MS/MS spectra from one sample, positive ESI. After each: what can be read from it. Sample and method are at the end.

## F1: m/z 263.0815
140.049;10 C10H6N+, 167.060;100 C11H7N2+ loss of C5H4O2, 168.063;12, 185.071;46, 186.074;5, 195.055;6 C12H7N2O+ loss of C4H4O, 213.066;7 C12H9N2O2+ loss of C4H2, 263.082;44 precursor
Result: The ion is C16H11N2O2+. Estimated probability 1.00. Eluted at 11.0 min.

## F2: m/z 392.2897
83.060;4, 93.044;4, 95.060;5 C5H7N2+, 110.071;100 C5H8N3+, 111.073;6, 156.077;40 C6H10N3O2+, 392.291;49 precursor
Result: C22H38N3O3+; most likely C22H37N3O3 as [M+H]+. No structure assigned. Likely class: Carboxylic acids and derivatives. Estimated probability 1.00. Eluted at 11.7 min.

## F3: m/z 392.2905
83.061;4, 93.045;4 C5H5N2+, 95.060;4, 110.071;100 C5H8N3+, 111.073;6, 156.077;41 C6H10N3O2+, 392.291;55 precursor
Result: C22H38N3O3+; most likely C22H37N3O3 as [M+H]+. No structure assigned. Likely class: Carboxylic acids and derivatives. Estimated probability 1.00. Eluted at 11.7 min.

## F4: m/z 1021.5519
229.159;4 C16H21O+, 253.159;4 C18H21O+, 392.223;3, 402.208;3, 420.217;10, 458.233;4, 475.259;11, 476.259;4, 493.270;21, 494.274;6, 509.262;3, 511.280;100 C29H39N2O6+, 512.283;31, 513.287;4, 1021.552;3 precursor
Result: The ion is C58H77N4O12+. Estimated probability 0.96. Eluted at 11.2 min.

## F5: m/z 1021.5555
229.158;5 C16H21O+, 253.159;4, 279.174;5 C20H23O+, 321.185;3, 326.174;3, 392.221;4 C25H30NO3+, 402.206;4, 420.217;12, 421.221;3, 458.234;6, 475.260;15, 476.261;5, 493.270;29, 494.274;9, 511.280;100 C29H39N2O6+, 512.284;30, 513.287;5
Result: The ion is C58H77N4O12+. Estimated probability 0.96. Eluted at 11.8 min.

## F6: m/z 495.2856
81.033;6 C5H5O+, 105.069;8 C8H9+, 107.049;13 C7H7O+, 107.085;7 C8H11+, 109.028;7 C6H5O2+, 109.101;11 C8H13+, 119.086;8 C9H11+, 121.101;8 C9H13+, 122.060;11 C7H8NO+, 123.044;10 C7H7O2+, 139.087;12 C7H11N2O+, 140.070;14 C7H10NO2+, 143.086;6 C11H11+, 145.064;7 C10H9O+, 147.116;12 C11H15+, 165.066;16 C8H9N2O2+, 166.050;27 C8H8NO3+, 183.077;28 C8H11N2O3+, 184.060;9 C8H10NO4+, 194.080;8 C10H12NO3+, 213.163;7, 229.159;12 C16H21O+, 259.166;28 C12H23N2O4+, 275.103;15 C14H15N2O4+, 459.262;8 C29H35N2O3+ loss of 2 H2O, 477.274;29 C29H37N2O4+ loss of H2O, 478.277;8, 495.284;100 precursor
Result: C29H39N2O5+; most likely C29H38N2O5 as [M+H]+. No structure assigned. Estimated probability 0.73. Eluted at 10.9 min.
Structure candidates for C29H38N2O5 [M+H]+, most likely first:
Ikarugamycin epoxide, CCC1C(C)CC2C3CC4C=CC(O)=C5C(=O)NC(CCCNC(=O)C=CCC4C3C3OC3C12)C5=O, p=9%
Xanthobaccin C, CCC1CC2CC3C4CC=CC(=O)NCCCC5NC(=O)C(=C5O)C(=O)C=CC4CC(=O)C3C2C1C, p=7%
something else, p=84%

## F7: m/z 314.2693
74.059;5 C3H8NO+, 81.070;7 C6H9+, 95.086;14 C7H11+, 100.076;4 C5H10NO+, 109.100;7, 254.248;27 C16H32NO+ loss of C2H4O2, 255.252;4, 268.263;53 C17H34NO+ loss of CH2O2, 269.267;9, 299.203;14, 314.268;100 precursor
Result: The ion is C18H36NO3+. Estimated probability 0.99. Eluted at 10.9 min.

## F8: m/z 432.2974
136.061;100 C5H6N5+, 137.045;20 C5H5N4O+, 137.063;7, 432.296;29 precursor
Result: C23H38N5O3+; most likely C23H37N5O3 as [M+H]+. No structure assigned. Estimated probability 0.92. Eluted at 11.4 min.
Structure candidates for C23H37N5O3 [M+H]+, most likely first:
O=C(O)CCCCCCCCCCCCCCCCC(=O)Nc1ncnc2nc[nH]c12 (in silico), p=15%
something else, p=85%

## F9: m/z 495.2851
81.033;10 C5H5O+, 91.054;7 C7H7+, 93.070;7 C7H9+, 105.069;10 C8H9+, 107.049;11 C7H7O+, 107.085;7 C8H11+, 109.102;11 C8H13+, 121.101;11 C9H13+, 122.060;12 C7H8NO+, 123.043;12 C7H7O2+, 123.117;8 C9H15+, 139.087;10 C7H11N2O+, 140.070;20 C7H10NO2+, 147.117;14 C11H15+, 157.099;9, 165.066;19 C8H9N2O2+, 166.050;29 C8H8NO3+, 183.077;28 C8H11N2O3+, 184.061;9 C8H10NO4+, 194.080;9, 213.163;8 C16H21+, 229.158;10 C16H21O+, 259.166;13 C12H23N2O4+, 275.103;16 C14H15N2O4+, 459.264;8 C29H35N2O3+ loss of 2 H2O, 477.274;33 C29H37N2O4+ loss of H2O, 478.275;9, 495.284;100 precursor
Result: C29H39N2O5+; most likely C29H38N2O5 as [M+H]+. No structure assigned. Estimated probability 0.93. Eluted at 10.9 min.
Structure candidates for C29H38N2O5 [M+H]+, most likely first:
CCC1C(C)CC2C3CC4=CCC(=O)c5c(O)[nH]c(c5O)CCCNC(=O)C=CCC4C3C3OC3C12, p=16%
10-epi-xanthobaccin C, CCC1CC2CC3C4CC=CC(=O)NCCCC5NC(=O)C(=C(O)C=CC4CC(=O)C3C2C1C)C5=O, p=7%
something else, p=77%

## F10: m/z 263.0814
140.049;9 C10H6N+, 167.060;100 C11H7N2+ loss of C5H4O2, 168.063;11, 185.071;44, 186.073;5, 195.055;7 C12H7N2O+ loss of C4H4O, 213.065;8 C12H9N2O2+ loss of C4H2, 263.081;40 precursor
Result: The ion is C16H11N2O2+. Estimated probability 1.00. Eluted at 11.0 min.

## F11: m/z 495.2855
81.034;6 C5H5O+, 91.054;6 C7H7+, 105.069;7 C8H9+, 107.049;11 C7H7O+, 109.028;7 C6H5O2+, 109.101;12 C8H13+, 121.101;9 C9H13+, 122.060;10 C7H8NO+, 123.044;9 C7H7O2+, 133.101;6 C10H13+, 139.086;9 C7H11N2O+, 140.071;15 C7H10NO2+, 147.117;12 C11H15+, 157.098;7, 159.080;6 C11H11O+, 165.066;18 C8H9N2O2+, 166.050;24 C8H8NO3+, 183.077;22 C8H11N2O3+, 184.060;8 C8H10NO4+, 194.081;6 C10H12NO3+, 213.163;9 C16H21+, 229.158;11 C16H21O+, 275.102;19 C14H15N2O4+, 279.174;6 C20H23O+, 459.263;7 C29H35N2O3+ loss of 2 H2O, 477.274;37 C29H37N2O4+ loss of H2O, 478.277;10, 495.284;100 precursor
Result: C29H39N2O5+; most likely C29H38N2O5 as [M+H]+. No structure assigned. Estimated probability 0.91. Eluted at 11.8 min.
Structure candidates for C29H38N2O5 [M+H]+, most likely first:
Ikarugamycin epoxide, CCC1C(C)CC2C3CC4C=CC(O)=C5C(=O)NC(CCCNC(=O)C=CCC4C3C3OC3C12)C5=O, p=13%
Xanthobaccin C, CCC1CC2CC3C4CC=CC(=O)NCCCC5NC(=O)C(=C5O)C(=O)C=CC4CC(=O)C3C2C1C, p=13%
something else, p=74%

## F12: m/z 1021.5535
166.086;3, 229.159;4, 253.159;4, 279.175;4, 392.224;3, 402.206;4, 420.218;9, 458.233;4, 475.259;12, 476.260;4, 493.270;23, 494.273;6, 511.280;100 C29H39N2O6+, 512.283;30, 513.287;4
Result: The ion is C58H77N4O12+. Estimated probability 0.96. Eluted at 11.5 min.

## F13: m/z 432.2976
136.061;100 C5H6N5+, 137.046;21 C5H5N4O+, 139.050;3, 432.296;42 precursor
Result: C23H38N5O3+; most likely C23H37N5O3 as [M+H]+. No structure assigned. Likely class: Imidazopyrimidines. Estimated probability 0.96. Eluted at 11.2 min.
Structure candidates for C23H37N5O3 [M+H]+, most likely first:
O=C(O)CCCCCCCCCCCCCCCCC(=O)Nc1ncnc2nc[nH]c12 (in silico), p=13%
9-(6-aminopurin-9-yl)-8-oxooctadecanoic acid, CCCCCCCCCC(C(=O)CCCCCCC(=O)O)n1cnc2c(N)ncnc21, p=5%
10-(6-aminopurin-9-yl)-8-oxooctadecanoic acid, CCCCCCCCC(CC(=O)CCCCCCC(=O)O)n1cnc2c(N)ncnc21, p=3%
something else, p=79%

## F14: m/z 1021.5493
229.158;3, 392.221;4, 402.207;3, 420.217;9 C26H30NO4+, 458.232;3, 475.259;11, 476.260;5, 493.270;21, 494.274;7, 511.280;100 C29H39N2O6+, 512.283;29, 513.287;5
Result: The ion is C58H77N4O12+. Estimated probability 0.96. Eluted at 11.2 min.

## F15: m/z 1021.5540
229.160;4 C16H21O+, 253.158;4 C18H21O+, 279.174;6 C20H23O+, 321.185;4, 392.223;4, 402.206;4 C26H28NO3+, 420.218;12, 421.222;3, 458.233;6, 475.259;16, 476.260;6, 493.269;28, 494.272;8, 511.279;100 C29H39N2O6+, 512.283;29, 513.284;5
Result: The ion is C58H77N4O12+. Estimated probability 0.96. Eluted at 11.8 min.

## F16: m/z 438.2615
81.070;4 C6H9+, 83.085;6 C6H11+, 93.070;3, 98.984;4, 121.101;5 C9H13+, 266.248;5 C17H32NO+, 268.263;100 C17H34NO+, 269.267;8, 297.242;52 C18H33O3+, 298.245;9, 377.211;3, 420.250;8 C20H39NO6P+ loss of H2O, 438.262;12 precursor
Result: Lipid: LPE 15:1 (C20H40NO7P, [M+H]+). Eluted at 11.3 min.

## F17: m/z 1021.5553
166.086;3, 229.159;4, 279.175;3, 392.222;4, 402.206;4, 420.216;9 C26H30NO4+, 458.232;3, 475.259;12, 476.258;5, 493.270;21, 494.272;6, 511.279;100 C29H39N2O6+, 512.283;30, 513.288;5
Result: The ion is C58H77N4O12+. Estimated probability 0.96. Eluted at 11.3 min.

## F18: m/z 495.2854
93.070;6 C7H9+, 105.069;5 C8H9+, 107.049;8 C7H7O+, 109.101;7 C8H13+, 119.085;7 C9H11+, 121.101;10 C9H13+, 122.060;10 C7H8NO+, 123.044;7 C7H7O2+, 123.117;6 C9H15+, 139.086;10 C7H11N2O+, 140.070;12 C7H10NO2+, 147.116;9 C11H15+, 157.098;7, 165.066;14 C8H9N2O2+, 166.050;19 C8H8NO3+, 183.076;19 C8H11N2O3+, 184.061;7 C8H10NO4+, 194.081;5 C10H12NO3+, 213.163;5 C16H21+, 229.157;7, 259.167;9, 275.102;13 C14H15N2O4+, 279.175;6 C20H23O+, 293.190;5 C21H25O+, 459.264;8 C29H35N2O3+ loss of 2 H2O, 477.274;33 C29H37N2O4+ loss of H2O, 478.276;9, 495.284;100 precursor
Result: C29H39N2O5+; most likely C29H38N2O5 as [M+H]+. No structure assigned. Estimated probability 0.91. Eluted at 11.0 min.
Structure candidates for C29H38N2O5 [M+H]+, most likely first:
Ikarugamycin epoxide, CCC1C(C)CC2C3CC4C=CC(O)=C5C(=O)NC(CCCNC(=O)C=CCC4C3C3OC3C12)C5=O, p=13%
Xanthobaccin C, CCC1CC2CC3C4CC=CC(=O)NCCCC5NC(=O)C(=C5O)C(=O)C=CC4CC(=O)C3C2C1C, p=13%
something else, p=74%

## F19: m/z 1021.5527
229.159;4 C16H21O+, 253.158;4, 279.174;4, 392.222;4, 402.207;4, 420.217;11, 458.232;4, 475.259;13, 476.261;5, 493.269;22, 494.272;7, 511.279;100 C29H39N2O6+, 512.282;31, 513.286;5
Result: The ion is C58H77N4O12+. Estimated probability 0.96. Eluted at 11.5 min.

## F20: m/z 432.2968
97.101;5 C7H13+, 121.039;4 C6H5N2O+, 125.096;4, 136.061;100 C5H6N5+, 137.046;24 C5H5N4O+, 139.050;15 C6H7N2O2+, 432.295;45 precursor
Result: C23H38N5O3+; most likely C23H37N5O3 as [M+H]+. No structure assigned. Likely class: Imidazopyrimidines. Estimated probability 0.95. Eluted at 11.1 min.
Structure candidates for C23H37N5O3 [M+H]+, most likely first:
O=C(O)CCCCCCCCCCCCCCCCC(=O)Nc1ncnc2nc[nH]c12 (in silico), p=13%
9-(6-aminopurin-9-yl)-8-oxooctadecanoic acid, CCCCCCCCCC(C(=O)CCCCCCC(=O)O)n1cnc2c(N)ncnc21, p=5%
10-(6-aminopurin-9-yl)-8-oxooctadecanoic acid, CCCCCCCCC(CC(=O)CCCCCCC(=O)O)n1cnc2c(N)ncnc21, p=3%
something else, p=79%

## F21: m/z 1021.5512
229.159;4 C16H21O+, 279.176;4, 326.176;4, 392.223;3, 402.205;4, 420.219;12, 458.234;5, 475.260;14, 476.261;6, 493.270;26, 494.274;8, 511.280;100 C29H39N2O6+, 512.284;29, 513.285;3, 1021.553;3 precursor
Result: The ion is C58H77N4O12+. Estimated probability 0.96. Eluted at 11.7 min.

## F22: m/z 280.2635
69.070;1 C5H9+, 79.054;1 C6H7+, 81.070;1 C6H9+, 83.085;3 C6H11+, 85.052;2, 86.060;1 C4H8NO+, 93.070;1 C7H9+, 95.086;1 C7H11+, 96.081;1, 97.102;1 C7H13+, 98.060;15 C5H8NO+, 99.066;1, 107.086;1 C8H11+, 109.102;1, 112.075;2 C6H10NO+, 126.090;1, 140.107;1 C8H14NO+, 210.186;1, 280.263;100 precursor
Result: The ion is C18H34NO+. Estimated probability 0.99. Eluted at 10.9 min.
Structure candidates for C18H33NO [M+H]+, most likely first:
CCCCCCC=CCCCCCCCC1=NCCO1 (in silico), p=15%
something else, p=85%

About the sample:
Source: Pseudoalteromonas
Acquired on: impact II
This injection: material: bacterial culture from coral isolate; extract: fresh (wet) material
